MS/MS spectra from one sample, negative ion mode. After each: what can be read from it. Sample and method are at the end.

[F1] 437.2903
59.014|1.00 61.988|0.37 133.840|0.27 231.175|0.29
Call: The ion is C25H41O6-. Eluted at 3.7 min. CE 30.
Peak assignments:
  231.175 C16H23O-
  59.014 C2H3O2-

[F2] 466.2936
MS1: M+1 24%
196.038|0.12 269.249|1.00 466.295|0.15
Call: Level 3: LPE 17:0 | C22H46NO7P | [M-H]-. Eluted at 3.8 min. CE 30.
Peak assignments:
  466.295 C22H45NO7P- precursor
  269.249 C17H33O2- (C5H12NO5P lost)
  196.038 C5H11NO5P-

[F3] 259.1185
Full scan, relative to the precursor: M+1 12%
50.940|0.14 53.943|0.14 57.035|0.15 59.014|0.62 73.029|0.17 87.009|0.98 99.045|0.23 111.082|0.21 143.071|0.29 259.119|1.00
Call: The ion is C12H19O6-. Eluted at 3.8 min. CE 30.
Peak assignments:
  259.119 C12H19O6- precursor
  143.071 C7H11O3- (C5H8O3 lost)
  111.082 C7H11O- (C5H8O5 lost)
  99.045 C5H7O2- (C7H12O4 lost)
  87.009 C3H3O3- (C9H16O3 lost)
  73.029 C3H5O2- (C9H14O4 lost)
  59.014 C2H3O2-
  57.035 C3H5O-

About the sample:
Species: Caenorhabditis elegans
Instrument: Thermo Orbitrap ID-X Tribrid
Run details: genotype: osm-8(dr170) mutant; material: whole worms (day 1 adults); medium: NGM plates with OP50, 51 mM NaCl; method: negative mode lipidomics, C18; time: day 1 adult; chromatography: Reversed phase; Thermo Accucore Vanquish C18+ UHPLC (100 x 2.1mm, 1.5um)
Project: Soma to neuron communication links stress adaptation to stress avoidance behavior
